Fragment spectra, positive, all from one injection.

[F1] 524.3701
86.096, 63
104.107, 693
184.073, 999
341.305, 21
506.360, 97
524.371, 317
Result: lysophosphatidylcholine; LPC 18:0; C26H54NO7P; [M+H]+. Elutes at 13.3 min.
Peak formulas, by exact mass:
86.096 = C5H12N+
104.107 = C5H14NO+
184.073 = C5H15NO4P+
506.360 = C26H53NO6P+ (loss of H2O)
524.371 = precursor

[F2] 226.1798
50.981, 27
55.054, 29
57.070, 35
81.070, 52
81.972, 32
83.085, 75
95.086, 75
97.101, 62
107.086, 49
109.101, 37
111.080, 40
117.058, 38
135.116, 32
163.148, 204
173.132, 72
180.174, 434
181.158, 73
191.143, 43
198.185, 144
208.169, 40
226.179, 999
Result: Composition C13H24NO2+; not identified further. Elutes at 13.2 min.
Peak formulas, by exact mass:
55.054 = C4H7+
57.070 = C4H9+
81.070 = C6H9+
83.085 = C6H11+
95.086 = C7H11+
97.101 = C7H13+
107.086 = C8H11+
109.101 = C8H13+
111.080 = C7H11O+
135.116 = C10H15+ (loss of C3H9NO2)
163.148 = C12H19+ (loss of CH5NO2)
173.132 = C13H17+ (loss of 2 H2O + NH3)
180.174 = C12H22N+ (loss of CH2O2)
181.158 = C12H21O+ (loss of CH3NO)
191.143 = C13H19O+ (loss of H2O + NH3)
198.185 = C12H24NO+ (loss of CO)
208.169 = C13H22NO+ (loss of H2O)
226.179 = precursor

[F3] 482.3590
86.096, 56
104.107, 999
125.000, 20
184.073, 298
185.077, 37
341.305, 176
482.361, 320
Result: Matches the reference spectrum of LPC O-16:0: C24H52NO6P, ion [M+H]+. Class: ether lysophosphatidylcholine. Elutes at 13.4 min.
Peak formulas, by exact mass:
86.096 = C5H12N+
104.107 = C5H14NO+
125.000 = C2H6O4P+
184.073 = C5H15NO4P+
482.361 = precursor

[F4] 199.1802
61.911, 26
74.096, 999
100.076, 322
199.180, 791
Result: Ion C11H23N2O+, likely [M+H]+ of C11H22N2O; structure open. Likely class: Organic carbonic acids and derivatives. Elutes at 13.2 min.
Candidates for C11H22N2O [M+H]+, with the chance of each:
3-cyclohexyl-1,1-diethylurea, CCN(CC)C(=O)NC1CCCCC1 47%
other 53%
Peak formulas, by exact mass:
74.096 = C4H12N+
100.076 = C5H10NO+ (loss of C6H13N)
199.180 = precursor

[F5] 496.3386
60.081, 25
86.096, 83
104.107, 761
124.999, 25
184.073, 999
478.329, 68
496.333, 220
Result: Fragments are those of a lysophosphatidylcholine. Mass fits LPC 16:0, C24H50NO7P, as [M+H]+. Elutes at 13.6 min.
Peak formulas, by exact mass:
86.096 = C5H12N+
104.107 = C5H14NO+
184.073 = C5H15NO4P+
478.329 = C24H49NO6P+ (loss of H2O)

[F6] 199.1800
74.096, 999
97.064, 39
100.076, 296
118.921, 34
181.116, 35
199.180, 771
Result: Ion C11H23N2O+, likely [M+H]+ of C11H22N2O; structure open. Likely class: Organic carbonic acids and derivatives. Elutes at 13.4 min.
Candidates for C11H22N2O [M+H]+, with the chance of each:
3-cyclohexyl-1,1-diethylurea, CCN(CC)C(=O)NC1CCCCC1 42%
other 58%
Peak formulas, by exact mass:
74.096 = C4H12N+
100.076 = C5H10NO+ (loss of C6H13N)
199.180 = precursor

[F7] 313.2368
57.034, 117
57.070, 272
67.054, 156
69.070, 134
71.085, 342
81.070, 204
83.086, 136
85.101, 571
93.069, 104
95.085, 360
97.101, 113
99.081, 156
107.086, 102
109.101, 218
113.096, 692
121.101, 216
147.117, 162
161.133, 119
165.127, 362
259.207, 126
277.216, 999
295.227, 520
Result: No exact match. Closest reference: FA 18:1;O2 ([M+H-H2O]+ 297.2424), shifted by +15.9949 (+O). Ion formula C18H33O4+. Suggests an extra oxygen (hydroxylated or oxidized form). The formula is firmer than the structure. Elutes at 13.6 min.
Peak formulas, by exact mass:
57.070 = C4H9+
67.054 = C5H7+
69.070 = C5H9+
71.085 = C5H11+
81.070 = C6H9+
83.086 = C6H11+
85.101 = C6H13+
93.069 = C7H9+
95.085 = C7H11+
97.101 = C7H13+
99.081 = C6H11O+
107.086 = C8H11+
109.101 = C8H13+
113.096 = C7H13O+
121.101 = C9H13+
147.117 = C11H15+
161.133 = C12H17+
165.127 = C11H17O+
277.216 = C18H29O2+ (loss of 2 H2O)
295.227 = C18H31O3+ (loss of H2O)

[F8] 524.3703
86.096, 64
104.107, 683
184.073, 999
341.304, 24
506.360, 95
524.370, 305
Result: Fragments are those of a lysophosphatidylcholine. Mass fits LPC 18:0, C26H54NO7P, as [M+H]+. Elutes at 13.5 min.
Peak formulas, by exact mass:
86.096 = C5H12N+
104.107 = C5H14NO+
184.073 = C5H15NO4P+
506.360 = C26H53NO6P+ (loss of H2O)
524.370 = precursor

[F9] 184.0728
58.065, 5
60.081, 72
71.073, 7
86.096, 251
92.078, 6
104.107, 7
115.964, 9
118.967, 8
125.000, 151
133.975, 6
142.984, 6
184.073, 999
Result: Composition C5H15NO4P+; not identified further. Possibly formed in the source. Elutes at 13.6 min.
Peak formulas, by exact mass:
60.081 = C3H10N+
86.096 = C5H12N+ (loss of H3PO4)
125.000 = C2H6O4P+ (loss of C3H9N)
184.073 = precursor

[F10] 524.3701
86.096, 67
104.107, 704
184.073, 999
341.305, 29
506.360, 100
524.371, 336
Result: [M+H]+ of LPC 18:0, C26H54NO7P (rule-based lipid annotation). Elutes at 13.2 min.
Peak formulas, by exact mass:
86.096 = C5H12N+
104.107 = C5H14NO+
184.073 = C5H15NO4P+
506.360 = C26H53NO6P+ (loss of H2O)
524.371 = precursor

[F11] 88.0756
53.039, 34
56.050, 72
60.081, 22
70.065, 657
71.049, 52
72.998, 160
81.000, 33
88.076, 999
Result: Ion C4H10NO+, likely [M+H]+ of C4H9NO; structure open. Elutes at 13.1 min.
Candidates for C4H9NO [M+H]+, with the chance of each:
3-iminobutan-2-ol, CC(=N)C(C)O 9%
4-iminobutan-2-ol, CC(O)CC=N 8%
4-iminobutan-1-ol, N=CCCCO 5%
other 78%
Peak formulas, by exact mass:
53.039 = C4H5+ (loss of H2O + NH3)
56.050 = C3H6N+ (loss of CH4O)
70.065 = C4H8N+ (loss of H2O)
71.049 = C4H7O+ (loss of NH3)
88.076 = precursor

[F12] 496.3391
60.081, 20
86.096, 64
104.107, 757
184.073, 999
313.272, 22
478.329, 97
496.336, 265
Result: Fragments are those of a lysophosphatidylcholine. Mass fits LPC 16:0, C24H50NO7P, as [M+H]+. The spectrum gives chain length, not branching or attachment site. Elutes at 13.2 min.
Peak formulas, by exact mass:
86.096 = C5H12N+
104.107 = C5H14NO+
184.073 = C5H15NO4P+
478.329 = C24H49NO6P+ (loss of H2O)
496.336 = precursor

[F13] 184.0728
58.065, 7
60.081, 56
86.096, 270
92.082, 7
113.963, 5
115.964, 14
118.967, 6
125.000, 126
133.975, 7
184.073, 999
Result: Composition C5H15NO4P+; not identified further. Likely class: Organonitrogen compounds. Possibly formed in the source. Elutes at 13.5 min.
Peak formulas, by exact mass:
60.081 = C3H10N+
86.096 = C5H12N+ (loss of H3PO4)
125.000 = C2H6O4P+ (loss of C3H9N)
184.073 = precursor

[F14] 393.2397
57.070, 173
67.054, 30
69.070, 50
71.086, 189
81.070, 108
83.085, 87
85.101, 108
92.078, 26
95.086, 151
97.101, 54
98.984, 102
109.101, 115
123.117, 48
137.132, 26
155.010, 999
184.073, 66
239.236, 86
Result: Composition C19H38O6P+; not identified further. Likely class: Glycerophospholipids. Elutes at 13.2 min.
Candidates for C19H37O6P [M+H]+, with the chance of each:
CPA(16:0/0:0), CCCCCCCCCCCCCCCC(=O)OCC1COP(=O)(O)O1 30%
other 70%
Peak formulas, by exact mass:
57.070 = C4H9+
69.070 = C5H9+
71.086 = C5H11+
81.070 = C6H9+
83.085 = C6H11+
85.101 = C6H13+
95.086 = C7H11+
97.101 = C7H13+
98.984 = H4O4P+
109.101 = C8H13+
123.117 = C9H15+
155.010 = C3H8O5P+
239.236 = C16H31O+

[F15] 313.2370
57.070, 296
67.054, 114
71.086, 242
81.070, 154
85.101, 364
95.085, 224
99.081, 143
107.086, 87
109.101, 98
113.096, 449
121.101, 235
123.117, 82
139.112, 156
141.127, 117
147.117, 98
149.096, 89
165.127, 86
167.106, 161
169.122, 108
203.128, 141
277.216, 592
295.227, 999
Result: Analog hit: FA 18:1;O2 | [M+H-H2O]+ | delta +15.9949 | +O. Ion formula C18H33O4+. Most simply an extra oxygen (hydroxylated or oxidized form), position undetermined. The scaffold is a hypothesis. Elutes at 13.5 min.
Peak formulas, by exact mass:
57.070 = C4H9+
67.054 = C5H7+
71.086 = C5H11+
81.070 = C6H9+
85.101 = C6H13+
95.085 = C7H11+
99.081 = C6H11O+
107.086 = C8H11+
109.101 = C8H13+
113.096 = C7H13O+
121.101 = C9H13+
123.117 = C9H15+
139.112 = C9H15O+
147.117 = C11H15+
149.096 = C10H13O+
165.127 = C11H17O+
167.106 = C10H15O2+
169.122 = C10H17O2+
277.216 = C18H29O2+ (loss of 2 H2O)
295.227 = C18H31O3+ (loss of H2O)

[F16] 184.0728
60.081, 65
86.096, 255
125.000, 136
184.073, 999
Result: Composition C5H15NO4P+; not identified further. Possibly formed in the source. Elutes at 13.2 min.
Peak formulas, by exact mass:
60.081 = C3H10N+
86.096 = C5H12N+ (loss of H3PO4)
125.000 = C2H6O4P+ (loss of C3H9N)
184.073 = precursor

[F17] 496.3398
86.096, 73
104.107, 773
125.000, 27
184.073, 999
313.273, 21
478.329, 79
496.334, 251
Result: Lipid: LPC 16:0 (C24H50NO7P, [M+H]+). Branching and the place of the chain on the backbone are not determined. Elutes at 13.5 min.
Peak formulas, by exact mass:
86.096 = C5H12N+
104.107 = C5H14NO+
184.073 = C5H15NO4P+
478.329 = C24H49NO6P+ (loss of H2O)
496.334 = precursor

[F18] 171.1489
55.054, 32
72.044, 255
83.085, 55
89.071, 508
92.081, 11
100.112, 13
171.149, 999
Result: Ion C9H19N2O+, likely [M+H]+ of C9H18N2O; structure open. Elutes at 13.2 min.
Candidates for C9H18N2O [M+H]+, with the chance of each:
3-Cyclohexyl-1,1-dimethylurea, CN(C)C(=O)NC1CCCCC1 28%
other 72%
Peak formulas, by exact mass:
55.054 = C4H7+
72.044 = C3H6NO+ (loss of C6H13N)
83.085 = C6H11+ (loss of C3H8N2O)
89.071 = C3H9N2O+ (loss of C6H10)
171.149 = precursor

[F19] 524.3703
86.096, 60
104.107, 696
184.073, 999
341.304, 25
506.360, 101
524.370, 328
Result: [M+H]+ of LPC 18:0, C26H54NO7P (rule-based lipid annotation). Elutes at 13.4 min.
Peak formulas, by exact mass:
86.096 = C5H12N+
104.107 = C5H14NO+
184.073 = C5H15NO4P+
506.360 = C26H53NO6P+ (loss of H2O)
524.370 = precursor

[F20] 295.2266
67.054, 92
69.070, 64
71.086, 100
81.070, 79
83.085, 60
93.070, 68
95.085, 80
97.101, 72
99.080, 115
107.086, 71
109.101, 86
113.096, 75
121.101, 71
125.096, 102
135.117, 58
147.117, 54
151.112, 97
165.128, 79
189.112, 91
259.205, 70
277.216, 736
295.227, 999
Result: Composition C18H31O3+; not identified further. Likely class: Fatty Acyls. Elutes at 13.6 min.
Peak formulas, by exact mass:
67.054 = C5H7+
69.070 = C5H9+
71.086 = C5H11+
81.070 = C6H9+
83.085 = C6H11+
93.070 = C7H9+
95.085 = C7H11+
97.101 = C7H13+
99.080 = C6H11O+
107.086 = C8H11+
109.101 = C8H13+
113.096 = C7H13O+
121.101 = C9H13+
125.096 = C8H13O+
135.117 = C10H15+
147.117 = C11H15+
151.112 = C10H15O+
165.128 = C11H17O+
259.205 = C18H27O+ (loss of 2 H2O)
277.216 = C18H29O2+ (loss of H2O)
295.227 = precursor

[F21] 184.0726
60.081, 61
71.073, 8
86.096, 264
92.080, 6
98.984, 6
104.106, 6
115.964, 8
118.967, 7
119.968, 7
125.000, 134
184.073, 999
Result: Composition C5H15NO4P+; not identified further. Possibly formed in the source. Elutes at 13.3 min.
Peak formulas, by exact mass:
60.081 = C3H10N+
86.096 = C5H12N+ (loss of H3PO4)
125.000 = C2H6O4P+ (loss of C3H9N)
184.073 = precursor

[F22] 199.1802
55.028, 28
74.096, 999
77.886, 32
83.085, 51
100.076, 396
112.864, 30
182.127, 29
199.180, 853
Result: Ion C11H23N2O+, likely [M+H]+ of C11H22N2O; structure open. Likely class: Organic carbonic acids and derivatives. Elutes at 13.1 min.
Candidates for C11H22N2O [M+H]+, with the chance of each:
3-cyclohexyl-1,1-diethylurea, CCN(CC)C(=O)NC1CCCCC1 20%
other 80%
Peak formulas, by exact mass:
74.096 = C4H12N+
83.085 = C6H11+
100.076 = C5H10NO+ (loss of C6H13N)
199.180 = precursor

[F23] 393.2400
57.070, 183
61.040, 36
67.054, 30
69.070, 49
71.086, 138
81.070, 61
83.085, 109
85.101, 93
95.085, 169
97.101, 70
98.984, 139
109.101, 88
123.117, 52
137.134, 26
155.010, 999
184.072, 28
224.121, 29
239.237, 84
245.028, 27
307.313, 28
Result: Composition C19H38O6P+; not identified further. Likely class: Glycerophospholipids. Elutes at 13.1 min.
Candidates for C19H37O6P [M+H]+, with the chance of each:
CPA(16:0/0:0), CCCCCCCCCCCCCCCC(=O)OCC1COP(=O)(O)O1 30%
other 70%
Peak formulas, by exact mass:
57.070 = C4H9+
69.070 = C5H9+
71.086 = C5H11+
81.070 = C6H9+
83.085 = C6H11+
85.101 = C6H13+
95.085 = C7H11+
97.101 = C7H13+
98.984 = H4O4P+
109.101 = C8H13+
123.117 = C9H15+
155.010 = C3H8O5P+
239.237 = C16H31O+

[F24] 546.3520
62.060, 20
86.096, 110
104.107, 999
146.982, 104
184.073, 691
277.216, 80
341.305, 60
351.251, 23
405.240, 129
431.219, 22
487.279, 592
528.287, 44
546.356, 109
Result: C26H54NO7P, [M+Na]+: LPC 18:0 or an isomer (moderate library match). Class: lysophosphatidylcholine. Elutes at 13.4 min.
Peak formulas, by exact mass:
104.107 = C5H14NO+
146.982 = C2H5NaO4P+
341.305 = C21H41O3+
487.279 = C23H45NaO7P+ (loss of C3H9N)
546.356 = precursor

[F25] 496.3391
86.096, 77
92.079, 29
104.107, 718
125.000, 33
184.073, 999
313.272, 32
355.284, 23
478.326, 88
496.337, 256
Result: Level 3: LPC 16:0 | C24H50NO7P | [M+H]+. Elutes at 13.1 min.
Peak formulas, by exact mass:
86.096 = C5H12N+
104.107 = C5H14NO+
184.073 = C5H15NO4P+
496.337 = precursor

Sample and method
Organism: Homo sapiens
Preparation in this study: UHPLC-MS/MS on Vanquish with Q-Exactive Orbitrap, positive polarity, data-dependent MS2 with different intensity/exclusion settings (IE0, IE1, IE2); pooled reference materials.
This injection: material: plasma; method: LC-MS/MS positive, data-dependent MS2 setting IE0
Title: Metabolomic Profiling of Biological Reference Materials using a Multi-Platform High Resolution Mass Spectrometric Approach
